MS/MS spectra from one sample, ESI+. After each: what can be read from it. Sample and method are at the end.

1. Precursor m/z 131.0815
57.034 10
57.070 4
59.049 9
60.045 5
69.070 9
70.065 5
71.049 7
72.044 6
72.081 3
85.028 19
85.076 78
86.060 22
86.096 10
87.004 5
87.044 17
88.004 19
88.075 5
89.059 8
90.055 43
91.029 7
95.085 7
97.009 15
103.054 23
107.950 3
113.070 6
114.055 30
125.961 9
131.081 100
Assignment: Composition C5H11N2O2+; not identified further. Retention time: 0.1 min.
Peaks: m/z 57.034 C3H5O+ (C2H6N2O lost); m/z 57.070 C4H9+ (CH2N2O2 lost); m/z 59.049 C3H7O+ (C2H4N2O lost); m/z 60.045 C2H6NO+ (C3H5NO lost); m/z 70.065 C4H8N+ (CH3NO2 lost); m/z 71.049 C4H7O+ (CH4N2O lost); m/z 72.044 C3H6NO+ (C2H5NO lost); m/z 85.028 C4H5O2+ (CH6N2 lost); m/z 85.076 C4H9N2+ (CH2O2 lost); m/z 86.060 C4H8NO+ (CH3NO lost); m/z 87.044 C4H7O2+ (CH4N2 lost); m/z 88.075 C4H10NO+ (HNCO lost); m/z 89.059 C4H9O2+ (CH2N2 lost); m/z 90.055 C3H8NO2+ (C2H3N lost); m/z 113.070 C5H9N2O+ (H2O lost); m/z 114.055 C5H8NO2+ (NH3 lost); m/z 131.081 precursor

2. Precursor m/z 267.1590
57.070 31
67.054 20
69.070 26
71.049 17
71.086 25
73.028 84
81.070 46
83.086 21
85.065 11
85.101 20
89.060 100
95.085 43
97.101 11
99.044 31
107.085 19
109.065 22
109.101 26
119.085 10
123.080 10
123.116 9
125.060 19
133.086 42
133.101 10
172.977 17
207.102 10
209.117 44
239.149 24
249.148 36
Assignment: Composition C15H23O4+; not identified further. Retention time: 0.2 min.
Peaks: m/z 57.070 C4H9+; m/z 67.054 C5H7+; m/z 69.070 C5H9+ (C10H14O4 lost); m/z 71.049 C4H7O+ (C11H16O3 lost); m/z 71.086 C5H11+ (C10H12O4 lost); m/z 73.028 C3H5O2+ (C12H18O2 lost); m/z 81.070 C6H9+ (C9H14O4 lost); m/z 83.086 C6H11+ (C9H12O4 lost); m/z 85.065 C5H9O+ (C10H14O3 lost); m/z 85.101 C6H13+ (C9H10O4 lost); m/z 95.085 C7H11+ (C8H12O4 lost); m/z 97.101 C7H13+ (C8H10O4 lost); m/z 99.044 C5H7O2+ (C10H16O2 lost); m/z 107.085 C8H11+ (C7H12O4 lost); m/z 109.065 C7H9O+ (C8H14O3 lost); m/z 109.101 C8H13+ (C7H10O4 lost); m/z 119.085 C9H11+ (C6H12O4 lost); m/z 123.080 C8H11O+ (C7H12O3 lost); m/z 123.116 C9H15+ (C6H8O4 lost); m/z 125.060 C7H9O2+ (C8H14O2 lost); m/z 133.101 C10H13+ (C5H10O4 lost); m/z 207.102 C12H15O3+ (C3H8O lost); m/z 209.117 C12H17O3+ (C3H6O lost); m/z 249.148 C15H21O3+ (H2O lost)

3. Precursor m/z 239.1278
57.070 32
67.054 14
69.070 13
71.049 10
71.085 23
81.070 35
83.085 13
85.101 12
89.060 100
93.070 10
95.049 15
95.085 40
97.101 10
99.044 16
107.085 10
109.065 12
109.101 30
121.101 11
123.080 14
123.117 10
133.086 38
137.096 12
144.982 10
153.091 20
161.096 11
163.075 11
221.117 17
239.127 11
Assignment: Likely formula C13H18O4 ([M+H]+, ion C13H19O4+). Retention time: 0.2 min.
Peaks: m/z 57.070 C4H9+ (C9H10O4 lost); m/z 67.054 C5H7+ (C8H12O4 lost); m/z 69.070 C5H9+ (C8H10O4 lost); m/z 71.049 C4H7O+ (C9H12O3 lost); m/z 71.085 C5H11+ (C8H8O4 lost); m/z 81.070 C6H9+ (C7H10O4 lost); m/z 83.085 C6H11+ (C7H8O4 lost); m/z 85.101 C6H13+ (C7H6O4 lost); m/z 89.060 C4H9O2+ (C9H10O2 lost); m/z 93.070 C7H9+ (C6H10O4 lost); m/z 95.049 C6H7O+ (C7H12O3 lost); m/z 95.085 C7H11+ (C6H8O4 lost); m/z 97.101 C7H13+ (C6H6O4 lost); m/z 99.044 C5H7O2+ (C8H12O2 lost); m/z 107.085 C8H11+ (C5H8O4 lost); m/z 109.065 C7H9O+ (C6H10O3 lost); m/z 109.101 C8H13+ (C5H6O4 lost); m/z 121.101 C9H13+ (C4H6O4 lost); m/z 123.080 C8H11O+ (C5H8O3 lost); m/z 123.117 C9H15+ (C4H4O4 lost); m/z 133.086 C6H13O3+ (C7H6O lost); m/z 137.096 C9H13O+ (C4H6O3 lost); m/z 153.091 C9H13O2+ (C4H6O2 lost); m/z 161.096 C11H13O+ (C2H6O3 lost); m/z 163.075 C10H11O2+ (C3H8O2 lost); m/z 221.117 C13H17O3+ (H2O lost); m/z 239.127 precursor

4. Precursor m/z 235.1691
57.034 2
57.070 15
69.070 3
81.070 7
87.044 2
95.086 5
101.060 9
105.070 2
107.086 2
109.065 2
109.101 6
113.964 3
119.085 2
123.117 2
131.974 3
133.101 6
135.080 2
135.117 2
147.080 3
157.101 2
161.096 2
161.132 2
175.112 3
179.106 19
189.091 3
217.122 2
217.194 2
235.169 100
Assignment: Likely formula C15H22O2 ([M+H]+, ion C15H23O2+). Retention time: 0.1 min.
Peaks: m/z 57.034 C3H5O+ (C12H18O lost); m/z 57.070 C4H9+ (C11H14O2 lost); m/z 69.070 C5H9+ (C10H14O2 lost); m/z 81.070 C6H9+ (C9H14O2 lost); m/z 87.044 C4H7O2+ (C11H16 lost); m/z 95.086 C7H11+ (C8H12O2 lost); m/z 101.060 C5H9O2+ (C10H14 lost); m/z 105.070 C8H9+ (C7H14O2 lost); m/z 107.086 C8H11+ (C7H12O2 lost); m/z 109.065 C7H9O+ (C8H14O lost); m/z 109.101 C8H13+ (C7H10O2 lost); m/z 119.085 C9H11+ (C6H12O2 lost); m/z 123.117 C9H15+ (C6H8O2 lost); m/z 133.101 C10H13+ (C5H10O2 lost); m/z 135.080 C9H11O+ (C6H12O lost); m/z 135.117 C10H15+ (C5H8O2 lost); m/z 147.080 C10H11O+ (C5H12O lost); m/z 157.101 C12H13+ (C3H10O2 lost); m/z 161.096 C11H13O+ (C4H10O lost); m/z 161.132 C12H17+ (C3H6O2 lost); m/z 175.112 C12H15O+ (C3H8O lost); m/z 179.106 C11H15O2+ (C4H8 lost); m/z 235.169 precursor
Ranked candidates for C15H22O2 [M+H]+: 3,5-Ditert-butyl-4-hydroxybenzaldehyde, CC(C)(C)c1cc(C=O)cc(C(C)(C)C)c1O (15%); 3,5-Di-tert-butylsalicylaldehyde, CC(C)(C)c1cc(C=O)c(O)c(C(C)(C)C)c1 (5%); other (80%)

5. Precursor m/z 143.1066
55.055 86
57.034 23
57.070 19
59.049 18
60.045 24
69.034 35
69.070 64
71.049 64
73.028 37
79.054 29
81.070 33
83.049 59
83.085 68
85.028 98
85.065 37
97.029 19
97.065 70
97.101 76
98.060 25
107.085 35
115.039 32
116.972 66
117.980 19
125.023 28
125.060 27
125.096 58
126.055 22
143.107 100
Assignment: Composition C8H15O2+; not identified further. Retention time: 0.1 min.
Peaks: m/z 55.055 C4H7+ (C4H8O2 lost); m/z 57.034 C3H5O+ (C5H10O lost); m/z 57.070 C4H9+ (C4H6O2 lost); m/z 59.049 C3H7O+ (C5H8O lost); m/z 69.034 C4H5O+ (C4H10O lost); m/z 69.070 C5H9+ (C3H6O2 lost); m/z 71.049 C4H7O+ (C4H8O lost); m/z 73.028 C3H5O2+ (C5H10 lost); m/z 79.054 C6H7+ (C2H8O2 lost); m/z 81.070 C6H9+ (C2H6O2 lost); m/z 83.049 C5H7O+ (C3H8O lost); m/z 83.085 C6H11+ (C2H4O2 lost); m/z 85.028 C4H5O2+ (C4H10 lost); m/z 85.065 C5H9O+ (C3H6O lost); m/z 97.065 C6H9O+ (C2H6O lost); m/z 97.101 C7H13+ (CH2O2 lost); m/z 107.085 C8H11+ (2 H2O lost); m/z 125.096 C8H13O+ (H2O lost); m/z 143.107 precursor

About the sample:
Mass spectrometer: Q Exactive
Method: C18 positive ESI Q Exactive Plus
Run type: pooled QC
Project: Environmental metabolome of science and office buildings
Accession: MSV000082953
